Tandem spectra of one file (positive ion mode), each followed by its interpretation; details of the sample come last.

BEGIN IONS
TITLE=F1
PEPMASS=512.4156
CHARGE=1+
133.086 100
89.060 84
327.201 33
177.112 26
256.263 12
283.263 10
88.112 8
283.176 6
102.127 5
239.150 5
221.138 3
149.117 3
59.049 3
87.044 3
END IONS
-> Likely formula C26H54O8 ([M+NH4]+, ion C26H58NO8+). Confidence 0.94. Elutes at 1352 s. Energy setting: 30.
Candidates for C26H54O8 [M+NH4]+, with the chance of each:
- Dodecylheptaglycol, CCCCCCCCCCCCOCCOCCOCCOCCOCCOCCOCCO: 0.30
- CCCCCCCCCCC(C)OCCOCCOCCOCCOCCOCCOCCO (in silico): 0.05
- not listed: 0.65
Peak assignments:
- 89.060: C4H9O2+
- 133.086: C6H13O3+
- 177.112: C8H17O4+
- 256.263: C16H34NO+
- 327.201: C14H31O8+ (loss of C12H27N)

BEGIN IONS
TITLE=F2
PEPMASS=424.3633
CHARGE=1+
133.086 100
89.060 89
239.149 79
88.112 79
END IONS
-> Ion formula C22H50NO6+; adduct and structure open. Confidence 0.98. Elutes at 1355 s. Energy setting: 30.
Peak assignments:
- 239.149: C10H23O6+ (loss of C12H27N)

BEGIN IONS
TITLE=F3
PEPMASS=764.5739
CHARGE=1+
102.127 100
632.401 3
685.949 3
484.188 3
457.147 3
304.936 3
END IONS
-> Unassigned. Elutes at 1352 s. Energy setting: 30.

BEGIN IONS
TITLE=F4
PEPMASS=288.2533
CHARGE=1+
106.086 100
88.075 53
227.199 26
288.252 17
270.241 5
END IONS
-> [M+H]+ of C16H33NO3: Lauryl diethanolamide, CCCCCCCCCCCC(=O)N(CCO)CCO, or an isomer much like it. Confidence 0.99. Elutes at 1350 s. Energy setting: 30.
Candidates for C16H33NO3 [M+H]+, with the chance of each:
- Lauryl diethanolamide, CCCCCCCCCCCC(=O)N(CCO)CCO: 0.16
- not listed: 0.84
Peak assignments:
- 88.075: C4H10NO+
- 106.086: C4H12NO2+ (loss of C12H22O)
- 227.199: C14H27O2+ (loss of C2H7NO)
- 288.252: C16H34NO3+ precursor

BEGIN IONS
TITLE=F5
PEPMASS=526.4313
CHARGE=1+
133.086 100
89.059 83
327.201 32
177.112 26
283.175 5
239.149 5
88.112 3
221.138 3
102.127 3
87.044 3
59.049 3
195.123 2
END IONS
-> Likely formula C27H56O8 ([M+NH4]+, ion C27H60NO8+). Confidence 0.99. Elutes at 1353 s. Energy setting: 30.
Candidates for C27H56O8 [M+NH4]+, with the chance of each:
- CCCCCCCCCCCCCOCCOCCOCCOCCOCCOCCOCCO: 0.19
- CCCCCCCCCCCC(C)OCCOCCOCCOCCOCCOCCOCCO (in silico): 0.10
- not listed: 0.71
Peak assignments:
- 239.149: C10H23O6+
- 283.175: C12H27O7+
- 327.201: C14H31O8+ (loss of C13H29N)

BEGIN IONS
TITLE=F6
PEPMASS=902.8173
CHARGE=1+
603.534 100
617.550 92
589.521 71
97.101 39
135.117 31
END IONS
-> triacylglycerol; TG 54:3; C57H104O6; [M+NH4]+. Sum composition; the individual chains are not resolved. Elutes at 1352 s. Energy setting: 30.
Peak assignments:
- 97.101: C7H13+
- 135.117: C10H15+
- 603.534: C39H71O4+
- 617.550: C40H73O4+

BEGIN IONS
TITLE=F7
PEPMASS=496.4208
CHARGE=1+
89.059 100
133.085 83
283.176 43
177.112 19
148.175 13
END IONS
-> Likely formula C26H54O7 ([M+NH4]+, ion C26H58NO7+). Confidence 0.91. Elutes at 1354 s. Energy setting: 30.
Candidates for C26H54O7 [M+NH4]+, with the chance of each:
- 3,6,9,12,15,18-Hexaoxadotriacontan-1-ol, CCCCCCCCCCCCCCOCCOCCOCCOCCOCCOCCO: 0.30
- CCCCCCCCCCCCC(C)OCCOCCOCCOCCOCCOCCO (in silico): 0.07
- not listed: 0.63
Peak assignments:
- 283.176: C12H27O7+

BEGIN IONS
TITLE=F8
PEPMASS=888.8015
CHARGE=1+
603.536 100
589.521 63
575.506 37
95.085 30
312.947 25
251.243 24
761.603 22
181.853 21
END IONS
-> Level 3: TG 53:3 | C56H102O6 | [M+NH4]+. Elutes at 1350 s. Energy setting: 30.
Peak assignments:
- 95.085: C7H11+

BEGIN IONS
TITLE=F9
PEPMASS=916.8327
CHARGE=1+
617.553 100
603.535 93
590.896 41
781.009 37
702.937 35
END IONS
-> Lipid: TG 55:3 (C58H106O6, [M+NH4]+). Elutes at 1352 s. Energy setting: 30.
Peak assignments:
- 603.535: C39H71O4+

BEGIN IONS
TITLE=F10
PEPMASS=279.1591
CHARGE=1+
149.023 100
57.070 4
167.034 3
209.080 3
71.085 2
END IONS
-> Ion formula C16H23O4+; adduct and structure open. Confidence 1.00. Elutes at 1350 s. Energy setting: 30.
Peak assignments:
- 57.070: C4H9+
- 149.023: C8H5O3+ (loss of C8H18O)

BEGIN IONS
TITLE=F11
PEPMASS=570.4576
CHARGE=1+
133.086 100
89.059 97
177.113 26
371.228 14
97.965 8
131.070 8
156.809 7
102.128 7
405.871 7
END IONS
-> Likely formula C29H60O9 ([M+NH4]+, ion C29H64NO9+). Confidence 0.94. Elutes at 1354 s. Energy setting: 30.
Candidates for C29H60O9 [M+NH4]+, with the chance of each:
- CCCCCCCCCCCC(C)OCCOCCOCCOCCOCCOCCOCCOCCO: 0.26
- CCCCCCCCCCCCCOCCOCCOCCOCCOCCOCCOCCOCCO: 0.14
- CCCCCCCCCCC(CC)OCCOCCOCCOCCOCCOCCOCCOCCO (in silico): 0.04
- CCCCCCC(CCCCCC)OCCOCCOCCOCCOCCOCCOCCOCCO (in silico): 0.03
- not listed: 0.53
Peak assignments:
- 89.059: C4H9O2+
- 131.070: C6H11O3+
- 133.086: C6H13O3+
- 177.113: C8H17O4+
- 371.228: C16H35O9+ (loss of C13H29N)

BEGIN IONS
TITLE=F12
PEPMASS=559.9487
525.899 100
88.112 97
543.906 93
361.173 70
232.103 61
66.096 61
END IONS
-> No confident match or formula. Elutes at 1352 s. Energy setting: 30.

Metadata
Mass spectrometer: Thermo Orbitrap ID-X Tribrid
Method: positive mode lipidomics, C18
Run type: pooled QC
This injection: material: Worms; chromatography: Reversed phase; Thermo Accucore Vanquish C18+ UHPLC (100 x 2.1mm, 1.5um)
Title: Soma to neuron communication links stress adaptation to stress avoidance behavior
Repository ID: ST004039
